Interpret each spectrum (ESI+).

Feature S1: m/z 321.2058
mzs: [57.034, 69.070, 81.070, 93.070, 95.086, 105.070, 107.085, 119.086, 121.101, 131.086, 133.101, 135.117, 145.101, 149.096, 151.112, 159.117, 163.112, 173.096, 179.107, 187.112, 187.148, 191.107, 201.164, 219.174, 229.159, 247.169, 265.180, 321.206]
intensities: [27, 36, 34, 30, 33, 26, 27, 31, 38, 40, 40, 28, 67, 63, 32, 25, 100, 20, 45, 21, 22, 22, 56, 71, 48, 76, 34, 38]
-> The ion is C19H29O4+. Possibly formed in the source. tR 7.1 min.
Peak assignments: 57.034: C3H5O+; 69.070: C5H9+; 81.070: C6H9+; 93.070: C7H9+; 95.086: C7H11+; 105.070: C8H9+; 107.085: C8H11+; 119.086: C9H11+; 121.101: C9H13+; 131.086: C10H11+; 133.101: C10H13+; 135.117: C10H15+; 145.101: C11H13+; 149.096: C10H13O+; 151.112: C10H15O+; 159.117: C12H15+; 163.112: C11H15O+; 173.096: C12H13O+; 179.107: C11H15O2+; 187.112: C13H15O+; 187.148: C14H19+; 191.107: C12H15O2+; 201.164: C15H21+; 219.174: C15H23O+; 229.159: C16H21O+ loss of C3H8O3; 247.169: C16H23O2+ loss of C3H6O2; 265.180: C16H25O3+ loss of C3H4O; 321.206: precursor

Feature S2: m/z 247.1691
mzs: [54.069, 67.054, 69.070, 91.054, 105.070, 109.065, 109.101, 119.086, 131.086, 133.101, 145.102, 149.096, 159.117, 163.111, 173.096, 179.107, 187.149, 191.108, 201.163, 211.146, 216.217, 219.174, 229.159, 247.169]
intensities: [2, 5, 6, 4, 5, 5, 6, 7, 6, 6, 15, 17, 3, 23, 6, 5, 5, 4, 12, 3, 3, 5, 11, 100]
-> The ion is C16H23O2+. Possibly formed in the source. tR 7.2 min.
Peak assignments: 67.054: C5H7+; 69.070: C5H9+; 91.054: C7H7+; 105.070: C8H9+; 109.065: C7H9O+; 109.101: C8H13+; 119.086: C9H11+; 131.086: C10H11+; 133.101: C10H13+; 145.102: C11H13+; 149.096: C10H13O+ loss of C6H10O; 159.117: C12H15+ loss of C4H8O2; 163.111: C11H15O+ loss of C5H8O; 173.096: C12H13O+ loss of C4H10O; 179.107: C11H15O2+ loss of C5H8; 187.149: C14H19+ loss of C2H4O2; 201.163: C15H21+ loss of CH2O2; 219.174: C15H23O+ loss of CO; 229.159: C16H21O+ loss of H2O; 247.169: precursor

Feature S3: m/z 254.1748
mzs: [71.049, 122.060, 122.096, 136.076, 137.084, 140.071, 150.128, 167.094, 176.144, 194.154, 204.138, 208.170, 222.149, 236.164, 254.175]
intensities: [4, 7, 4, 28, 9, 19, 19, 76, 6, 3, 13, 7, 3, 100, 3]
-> C14H24NO3+; most likely C14H23NO3 as [M+H]+. No structure assigned. tR 7.2 min.
Peak assignments: 122.060: C7H8NO+; 136.076: C8H10NO+; 140.071: C7H10NO2+; 150.128: C10H16N+; 167.094: C9H13NO2+•; 176.144: C12H18N+ loss of C2H6O3; 204.138: C13H18NO+ loss of CH6O2; 208.170: C13H22NO+ loss of CH2O2; 236.164: C14H22NO2+ loss of H2O; 254.175: precursor

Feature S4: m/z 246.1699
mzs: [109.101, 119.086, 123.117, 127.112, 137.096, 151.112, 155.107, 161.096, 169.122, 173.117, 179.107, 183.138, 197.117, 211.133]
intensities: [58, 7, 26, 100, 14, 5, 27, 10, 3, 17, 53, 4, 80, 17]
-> The ion is C12H24NO4+. tR 7.2 min.
Peak assignments: 109.101: C8H13+; 119.086: C9H11+; 123.117: C9H15+; 127.112: C8H15O+; 137.096: C9H13O+; 151.112: C10H15O+ loss of C2H9NO3; 155.107: C9H15O2+ loss of C3H9NO2; 161.096: C11H13O+ loss of CH11NO3; 173.117: C9H17O3+ loss of C3H7NO; 179.107: C11H15O2+ loss of CH9NO2; 197.117: C11H17O3+ loss of CH7NO; 211.133: C12H19O3+ loss of H2O + NH3

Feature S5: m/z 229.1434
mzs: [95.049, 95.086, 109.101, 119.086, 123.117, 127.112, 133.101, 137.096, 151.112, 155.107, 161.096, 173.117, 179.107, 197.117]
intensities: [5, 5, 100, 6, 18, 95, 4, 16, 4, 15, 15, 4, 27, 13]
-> C12H21O4+; most likely C12H20O4 as [M+H]+. No structure assigned. tR 7.2 min.
Peak assignments: 95.049: C6H7O+; 95.086: C7H11+; 109.101: C8H13+; 119.086: C9H11+; 123.117: C9H15+; 127.112: C8H15O+; 133.101: C10H13+ loss of C2H8O4; 137.096: C9H13O+ loss of C3H8O3; 151.112: C10H15O+ loss of C2H6O3; 155.107: C9H15O2+ loss of C3H6O2; 161.096: C11H13O+ loss of CH8O3; 179.107: C11H15O2+ loss of CH6O2; 197.117: C11H17O3+ loss of CH4O

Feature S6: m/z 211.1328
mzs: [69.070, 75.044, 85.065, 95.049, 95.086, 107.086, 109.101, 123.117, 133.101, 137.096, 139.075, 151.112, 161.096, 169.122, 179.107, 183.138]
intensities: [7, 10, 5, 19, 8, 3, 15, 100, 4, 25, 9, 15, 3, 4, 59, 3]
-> The ion is C12H19O3+. tR 7.2 min.
Peak assignments: 69.070: C5H9+; 75.044: C3H7O2+; 85.065: C5H9O+; 95.049: C6H7O+; 95.086: C7H11+; 109.101: C8H13+; 123.117: C9H15+ loss of C3H4O3; 137.096: C9H13O+ loss of C3H6O2; 139.075: C8H11O2+ loss of C4H8O; 151.112: C10H15O+ loss of C2H4O2; 169.122: C10H17O2+ loss of C2H2O; 179.107: C11H15O2+ loss of CH4O

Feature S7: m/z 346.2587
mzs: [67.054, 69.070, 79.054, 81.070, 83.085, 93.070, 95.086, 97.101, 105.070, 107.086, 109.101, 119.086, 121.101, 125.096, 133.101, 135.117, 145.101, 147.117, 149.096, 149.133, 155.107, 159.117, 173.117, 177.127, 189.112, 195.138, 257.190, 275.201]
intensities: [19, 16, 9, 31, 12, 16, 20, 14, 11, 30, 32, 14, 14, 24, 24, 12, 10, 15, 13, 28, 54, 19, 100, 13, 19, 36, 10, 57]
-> C18H36NO5+; most likely C18H32O5 as [M+NH4]+. No structure assigned. Class: Fatty Acyls. tR 7.3 min.
Peak assignments: 67.054: C5H7+; 69.070: C5H9+; 79.054: C6H7+; 81.070: C6H9+; 83.085: C6H11+; 93.070: C7H9+; 95.086: C7H11+; 97.101: C7H13+; 105.070: C8H9+; 107.086: C8H11+; 109.101: C8H13+; 119.086: C9H11+; 121.101: C9H13+; 125.096: C8H13O+; 133.101: C10H13+; 135.117: C10H15+; 145.101: C11H13+; 147.117: C11H15+; 149.096: C10H13O+; 149.133: C11H17+; 155.107: C9H15O2+; 159.117: C12H15+; 173.117: C9H17O3+; 177.127: C12H17O+; 189.112: C9H17O4+; 257.190: C18H25O+ loss of H11NO4; 275.201: C18H27O2+ loss of H9NO3

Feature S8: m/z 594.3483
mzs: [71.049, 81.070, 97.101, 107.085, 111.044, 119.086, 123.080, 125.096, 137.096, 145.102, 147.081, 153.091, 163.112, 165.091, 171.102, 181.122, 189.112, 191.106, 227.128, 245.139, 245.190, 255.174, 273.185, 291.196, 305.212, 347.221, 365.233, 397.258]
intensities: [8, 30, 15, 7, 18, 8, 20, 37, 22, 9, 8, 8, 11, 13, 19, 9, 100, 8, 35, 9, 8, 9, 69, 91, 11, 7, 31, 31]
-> C28H52NO12+; most likely C28H48O12 as [M+NH4]+. No structure assigned. tR 7.3 min.
Peak assignments: 71.049: C4H7O+; 81.070: C6H9+; 97.101: C7H13+; 107.085: C8H11+; 111.044: C6H7O2+; 119.086: C9H11+; 123.080: C8H11O+; 125.096: C8H13O+; 137.096: C9H13O+; 145.102: C11H13+; 147.081: C10H11O+; 153.091: C9H13O2+; 163.112: C11H15O+; 165.091: C10H13O2+; 171.102: C9H15O3+; 181.122: C11H17O2+; 189.112: C9H17O4+; 191.106: C12H15O2+; 227.128: C12H19O4+; 245.139: C12H21O5+; 245.190: C17H25O+; 255.174: C18H23O+; 273.185: C18H25O2+; 291.196: C18H27O3+; 305.212: C19H29O3+; 397.258: C22H37O6+

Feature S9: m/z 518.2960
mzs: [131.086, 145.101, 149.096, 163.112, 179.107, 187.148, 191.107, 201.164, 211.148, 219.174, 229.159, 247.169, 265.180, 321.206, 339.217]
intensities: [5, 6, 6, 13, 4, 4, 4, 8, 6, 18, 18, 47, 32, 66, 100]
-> C25H44NO10+; most likely C25H40O10 as [M+NH4]+. No structure assigned. tR 7.3 min.
Peak assignments: 131.086: C10H11+; 145.101: C11H13+; 149.096: C10H13O+; 163.112: C11H15O+; 179.107: C11H15O2+; 201.164: C15H21+; 211.148: C16H19+; 219.174: C15H23O+; 229.159: C16H21O+; 247.169: C16H23O2+; 265.180: C16H25O3+; 321.206: C19H29O4+; 339.217: C19H31O5+

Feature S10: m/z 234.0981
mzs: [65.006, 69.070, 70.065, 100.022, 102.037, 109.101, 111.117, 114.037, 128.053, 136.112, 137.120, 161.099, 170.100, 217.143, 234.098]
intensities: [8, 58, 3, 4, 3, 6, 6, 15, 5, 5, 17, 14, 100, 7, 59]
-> Level 3: C10H19NOS2 | [M+H]+ | 1-isothiocyanato-8-methanesulfinyloctane or isomer | CS(=O)CCCCCCCCN=C=S. tR 7.4 min.
Peak assignments: 114.037: C5H8NS+; 128.053: C6H10NS+; 136.112: C9H14N+ loss of CH6OS2; 161.099: C8H17OS+ loss of C2H3NS; 170.100: C9H16NS+ loss of CH4OS; 234.098: precursor

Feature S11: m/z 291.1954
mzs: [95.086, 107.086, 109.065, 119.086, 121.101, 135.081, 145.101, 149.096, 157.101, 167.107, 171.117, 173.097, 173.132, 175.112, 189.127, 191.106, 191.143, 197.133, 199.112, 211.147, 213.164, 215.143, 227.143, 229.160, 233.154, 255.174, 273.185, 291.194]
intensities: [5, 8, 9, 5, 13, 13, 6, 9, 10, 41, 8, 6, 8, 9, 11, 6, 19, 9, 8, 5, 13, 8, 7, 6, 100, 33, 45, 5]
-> The ion is C18H27O3+. tR 7.4 min.
Peak assignments: 95.086: C7H11+; 107.086: C8H11+; 109.065: C7H9O+; 119.086: C9H11+; 121.101: C9H13+; 135.081: C9H11O+; 145.101: C11H13+; 149.096: C10H13O+; 157.101: C12H13+; 167.107: C10H15O2+; 171.117: C13H15+; 173.097: C12H13O+; 173.132: C13H17+; 175.112: C12H15O+; 189.127: C13H17O+; 191.106: C12H15O2+; 191.143: C13H19O+; 197.133: C15H17+ loss of C3H10O3; 213.164: C16H21+ loss of C2H6O3; 215.143: C15H19O+ loss of C3H8O2; 227.143: C16H19O+ loss of C2H8O2; 229.160: C16H21O+ loss of C2H6O2; 233.154: C15H21O2+ loss of C3H6O; 255.174: C18H23O+ loss of 2 H2O; 273.185: C18H25O2+ loss of H2O; 291.194: precursor

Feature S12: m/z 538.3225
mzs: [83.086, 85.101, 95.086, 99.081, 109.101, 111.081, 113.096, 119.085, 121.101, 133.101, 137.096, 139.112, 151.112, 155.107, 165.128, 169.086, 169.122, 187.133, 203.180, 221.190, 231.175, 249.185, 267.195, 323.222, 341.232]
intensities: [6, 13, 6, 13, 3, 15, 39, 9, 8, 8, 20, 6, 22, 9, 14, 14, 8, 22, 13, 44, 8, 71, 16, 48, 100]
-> C25H48NO11+; most likely C25H44O11 as [M+NH4]+. No structure assigned. tR 7.4 min.
Peak assignments: 83.086: C6H11+; 85.101: C6H13+; 95.086: C7H11+; 99.081: C6H11O+; 111.081: C7H11O+; 113.096: C7H13O+; 119.085: C9H11+; 121.101: C9H13+; 133.101: C10H13+; 137.096: C9H13O+; 139.112: C9H15O+; 151.112: C10H15O+; 155.107: C9H15O2+; 165.128: C11H17O+; 169.086: C9H13O3+; 169.122: C10H17O2+; 187.133: C10H19O3+; 203.180: C15H23+; 221.190: C15H25O+; 231.175: C16H23O+; 249.185: C16H25O2+; 267.195: C16H27O3+; 341.232: C19H33O5+

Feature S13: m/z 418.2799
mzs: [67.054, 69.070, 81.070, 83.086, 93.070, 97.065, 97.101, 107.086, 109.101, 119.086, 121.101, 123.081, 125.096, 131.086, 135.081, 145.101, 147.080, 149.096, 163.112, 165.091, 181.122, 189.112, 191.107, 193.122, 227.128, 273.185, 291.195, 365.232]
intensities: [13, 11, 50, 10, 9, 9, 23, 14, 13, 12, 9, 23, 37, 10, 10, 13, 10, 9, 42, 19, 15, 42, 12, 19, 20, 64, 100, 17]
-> C21H40NO7+; most likely C21H36O7 as [M+NH4]+. No structure assigned. tR 7.4 min.
Peak assignments: 67.054: C5H7+; 69.070: C5H9+; 81.070: C6H9+; 83.086: C6H11+; 93.070: C7H9+; 97.065: C6H9O+; 97.101: C7H13+; 107.086: C8H11+; 109.101: C8H13+; 119.086: C9H11+; 121.101: C9H13+; 123.081: C8H11O+; 125.096: C8H13O+; 131.086: C10H11+; 135.081: C9H11O+; 145.101: C11H13+; 147.080: C10H11O+; 149.096: C10H13O+; 163.112: C11H15O+; 165.091: C10H13O2+; 181.122: C11H17O2+; 189.112: C9H17O4+; 191.107: C12H15O2+; 193.122: C12H17O2+; 227.128: C12H19O4+; 273.185: C18H25O2+; 291.195: C18H27O3+; 365.232: C21H33O5+ loss of 2 H2O + NH3

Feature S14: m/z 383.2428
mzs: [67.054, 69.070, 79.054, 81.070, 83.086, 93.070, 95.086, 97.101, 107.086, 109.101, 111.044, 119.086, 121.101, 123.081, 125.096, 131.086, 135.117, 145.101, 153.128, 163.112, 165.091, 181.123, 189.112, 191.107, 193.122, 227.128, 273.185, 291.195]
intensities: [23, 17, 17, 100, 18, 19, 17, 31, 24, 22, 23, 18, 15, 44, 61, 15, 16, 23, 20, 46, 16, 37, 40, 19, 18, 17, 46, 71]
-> The ion is C21H35O6+. tR 7.4 min.
Peak assignments: 67.054: C5H7+; 69.070: C5H9+; 79.054: C6H7+; 81.070: C6H9+; 83.086: C6H11+; 93.070: C7H9+; 95.086: C7H11+; 97.101: C7H13+; 107.086: C8H11+; 109.101: C8H13+; 111.044: C6H7O2+; 119.086: C9H11+; 121.101: C9H13+; 123.081: C8H11O+; 125.096: C8H13O+; 131.086: C10H11+; 135.117: C10H15+; 145.101: C11H13+; 153.128: C10H17O+; 163.112: C11H15O+; 165.091: C10H13O2+; 181.123: C11H17O2+; 189.112: C9H17O4+; 191.107: C12H15O2+; 193.122: C12H17O2+; 227.128: C12H19O4+; 273.185: C18H25O2+; 291.195: C18H27O3+ loss of C3H8O3

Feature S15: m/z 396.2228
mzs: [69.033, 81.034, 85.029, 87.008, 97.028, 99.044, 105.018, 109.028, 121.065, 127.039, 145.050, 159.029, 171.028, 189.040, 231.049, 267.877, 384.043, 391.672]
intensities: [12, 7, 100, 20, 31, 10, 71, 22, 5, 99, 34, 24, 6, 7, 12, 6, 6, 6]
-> C17H34NO9+; most likely C17H30O9 as [M+NH4]+. No structure assigned. tR 7.5 min.
Peak assignments: 69.033: C4H5O+; 81.034: C5H5O+; 85.029: C4H5O2+; 87.008: C3H3O3+; 97.028: C5H5O2+; 99.044: C5H7O2+; 105.018: C3H5O4+; 109.028: C6H5O2+; 121.065: C8H9O+; 127.039: C6H7O3+; 145.050: C6H9O4+; 159.029: C6H7O5+; 171.028: C7H7O5+; 189.040: C7H9O6+
Ranked candidates for C17H30O9 [M+NH4]+: CCCCCCCCOC1OC(COC(=O)CC(=O)O)C(O)C(O)C1O (in silico) 17%; something else 83%

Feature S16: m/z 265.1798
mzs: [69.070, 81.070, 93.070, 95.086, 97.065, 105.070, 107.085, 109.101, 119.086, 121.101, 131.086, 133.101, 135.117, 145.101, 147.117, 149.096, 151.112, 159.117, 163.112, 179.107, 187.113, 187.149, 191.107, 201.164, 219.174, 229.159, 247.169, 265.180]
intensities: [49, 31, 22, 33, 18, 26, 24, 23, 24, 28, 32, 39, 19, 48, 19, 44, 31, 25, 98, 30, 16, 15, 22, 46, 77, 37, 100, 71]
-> The ion is C16H25O3+. tR 7.5 min.
Peak assignments: 69.070: C5H9+; 81.070: C6H9+; 93.070: C7H9+; 95.086: C7H11+; 97.065: C6H9O+; 105.070: C8H9+; 107.085: C8H11+; 109.101: C8H13+; 119.086: C9H11+; 121.101: C9H13+; 131.086: C10H11+; 133.101: C10H13+; 135.117: C10H15+; 145.101: C11H13+; 147.117: C11H15+; 149.096: C10H13O+; 151.112: C10H15O+; 159.117: C12H15+; 163.112: C11H15O+; 179.107: C11H15O2+ loss of C5H10O; 187.113: C13H15O+ loss of C3H10O2; 187.149: C14H19+ loss of C2H6O3; 191.107: C12H15O2+ loss of C4H10O; 201.164: C15H21+ loss of CH2O2 + H2O; 219.174: C15H23O+ loss of CH2O2; 229.159: C16H21O+ loss of 2 H2O; 247.169: C16H23O2+ loss of H2O; 265.180: precursor

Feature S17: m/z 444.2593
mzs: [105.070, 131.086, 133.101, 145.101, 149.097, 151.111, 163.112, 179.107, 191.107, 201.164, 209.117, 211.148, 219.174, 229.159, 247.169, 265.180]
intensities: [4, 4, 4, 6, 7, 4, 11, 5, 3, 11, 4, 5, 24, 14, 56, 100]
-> C22H38NO8+; most likely C22H34O8 as [M+NH4]+. No structure assigned. tR 7.5 min.
Peak assignments: 105.070: C8H9+; 145.101: C11H13+; 149.097: C10H13O+; 151.111: C10H15O+; 163.112: C11H15O+; 179.107: C11H15O2+; 201.164: C15H21+; 211.148: C16H19+; 219.174: C15H23O+; 229.159: C16H21O+; 247.169: C16H23O2+; 265.180: C16H25O3+
Ranked candidates for C22H34O8 [M+NH4]+: CCC=CCC1C(=O)C=CC1CCCCCC(=O)OC1OC(CO)C(O)C(O)C1O (in silico) 12%; Cichorioside N, C=CC1(C)CC(O)C2C(C)C(=O)CC2C1C(C)=COC1OC(CO)C(O)C(O)C1O 4%; CC1=CCC(OC2OC(CO)C(O)C(O)C2O)C(C)=CC2(C)OC(=O)C(C)C2CC1 4%; something else 80%

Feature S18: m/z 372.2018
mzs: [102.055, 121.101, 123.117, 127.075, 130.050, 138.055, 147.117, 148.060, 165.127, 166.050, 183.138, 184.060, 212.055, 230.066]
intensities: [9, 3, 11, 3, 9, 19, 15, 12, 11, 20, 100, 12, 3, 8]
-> The ion is C18H30NO7+. tR 7.5 min.
Peak assignments: 102.055: C4H8NO2+; 123.117: C9H15+; 130.050: C5H8NO3+; 138.055: C7H8NO2+; 147.117: C11H15+; 148.060: C5H10NO4+; 165.127: C11H17O+; 166.050: C8H8NO3+; 183.138: C11H19O2+; 184.060: C8H10NO4+; 230.066: C9H12NO6+

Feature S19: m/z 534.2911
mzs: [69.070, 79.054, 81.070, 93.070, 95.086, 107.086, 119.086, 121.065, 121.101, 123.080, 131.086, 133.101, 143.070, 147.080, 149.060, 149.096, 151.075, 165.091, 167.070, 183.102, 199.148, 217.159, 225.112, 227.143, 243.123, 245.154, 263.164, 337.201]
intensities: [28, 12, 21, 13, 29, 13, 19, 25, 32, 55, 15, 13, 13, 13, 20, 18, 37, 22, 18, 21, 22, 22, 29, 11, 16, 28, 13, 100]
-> C25H44NO11+; most likely C25H40O11 as [M+NH4]+. No structure assigned. tR 7.5 min.
Peak assignments: 69.070: C5H9+; 79.054: C6H7+; 81.070: C6H9+; 93.070: C7H9+; 95.086: C7H11+; 107.086: C8H11+; 119.086: C9H11+; 121.065: C8H9O+; 121.101: C9H13+; 123.080: C8H11O+; 131.086: C10H11+; 133.101: C10H13+; 143.070: C7H11O3+; 147.080: C10H11O+; 149.060: C9H9O2+; 149.096: C10H13O+; 151.075: C9H11O2+; 165.091: C10H13O2+; 167.070: C9H11O3+; 183.102: C10H15O3+; 199.148: C15H19+; 217.159: C15H21O+; 225.112: C12H17O4+; 227.143: C16H19O+; 243.123: C12H19O5+; 245.154: C16H21O2+; 263.164: C16H23O3+; 337.201: C19H29O5+

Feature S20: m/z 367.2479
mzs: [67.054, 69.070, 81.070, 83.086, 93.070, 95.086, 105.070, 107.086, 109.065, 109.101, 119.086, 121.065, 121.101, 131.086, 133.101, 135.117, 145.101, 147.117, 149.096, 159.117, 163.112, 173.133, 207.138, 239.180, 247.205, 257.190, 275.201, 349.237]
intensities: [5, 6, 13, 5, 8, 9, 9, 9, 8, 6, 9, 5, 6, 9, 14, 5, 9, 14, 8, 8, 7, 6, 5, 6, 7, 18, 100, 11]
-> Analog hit: FA 18:2;O3 | [M+H-H2O]+ | delta +56.0262 | +C3H4O. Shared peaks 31, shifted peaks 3. That gives C21H35O5+. The link is tentative. tR 7.5 min.
Peak assignments: 67.054: C5H7+; 69.070: C5H9+; 81.070: C6H9+; 83.086: C6H11+; 93.070: C7H9+; 95.086: C7H11+; 105.070: C8H9+; 107.086: C8H11+; 109.065: C7H9O+; 109.101: C8H13+; 119.086: C9H11+; 121.101: C9H13+; 131.086: C10H11+; 133.101: C10H13+; 135.117: C10H15+; 145.101: C11H13+; 147.117: C11H15+; 149.096: C10H13O+; 159.117: C12H15+; 163.112: C11H15O+; 173.133: C13H17+; 207.138: C13H19O2+; 239.180: C18H23+; 257.190: C18H25O+; 275.201: C18H27O2+ loss of C3H8O3; 349.237: C21H33O4+ loss of H2O

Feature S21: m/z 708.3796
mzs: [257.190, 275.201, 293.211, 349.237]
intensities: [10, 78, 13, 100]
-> C33H58NO15+; most likely C33H54O15 as [M+NH4]+. No structure assigned. tR 7.5 min.
Peak assignments: 257.190: C18H25O+; 275.201: C18H27O2+; 293.211: C18H29O3+; 349.237: C21H33O4+
Ranked candidates for C33H54O15 [M+NH4]+: CCC=CCC1C(=O)C=CC1CCCCCCCC(=O)OC(CO)COC1OC(COC2OC(CO)C(O)C(O)C2O)C(O)C(O)C1O 11%; CCC=CCC1C(=O)C=CC1CCCCCCCC(=O)OCC(O)COC1OC(COC2OC(CO)C(O)C(O)C2O)C(O)C(O)C1O (in silico) 4%; something else 85%

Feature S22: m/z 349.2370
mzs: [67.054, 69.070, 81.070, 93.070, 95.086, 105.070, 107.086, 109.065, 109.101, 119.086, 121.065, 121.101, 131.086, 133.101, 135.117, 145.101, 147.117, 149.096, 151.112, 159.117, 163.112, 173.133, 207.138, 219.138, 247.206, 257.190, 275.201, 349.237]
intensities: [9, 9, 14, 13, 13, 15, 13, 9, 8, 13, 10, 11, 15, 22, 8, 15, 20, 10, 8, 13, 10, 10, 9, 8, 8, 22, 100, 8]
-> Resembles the [M+H-2H2O]+ spectrum of FA 18:2;O3 (m/z 293.2111); the precursor differs by +C3H4O. (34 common, 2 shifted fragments) Ion formula C21H33O4+. Treat the relationship as a lead only. Co-elutes with S21, which gives this ion as a fragment: possibly formed in the source. tR 7.5 min.
Peak assignments: 67.054: C5H7+; 69.070: C5H9+; 81.070: C6H9+; 93.070: C7H9+; 95.086: C7H11+; 105.070: C8H9+; 107.086: C8H11+; 109.065: C7H9O+; 109.101: C8H13+; 119.086: C9H11+; 121.065: C8H9O+; 121.101: C9H13+; 131.086: C10H11+; 133.101: C10H13+; 135.117: C10H15+; 145.101: C11H13+; 147.117: C11H15+; 149.096: C10H13O+; 151.112: C10H15O+; 159.117: C12H15+; 163.112: C11H15O+; 173.133: C13H17+; 207.138: C13H19O2+; 219.138: C14H19O2+; 247.206: C17H27O+; 257.190: C18H25O+ loss of C3H8O3; 275.201: C18H27O2+ loss of C3H6O2; 349.237: precursor

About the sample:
Organism: Arabidopsis thaliana
Instrument: Q Exactive
Genotype: tt4-2 mutant
Data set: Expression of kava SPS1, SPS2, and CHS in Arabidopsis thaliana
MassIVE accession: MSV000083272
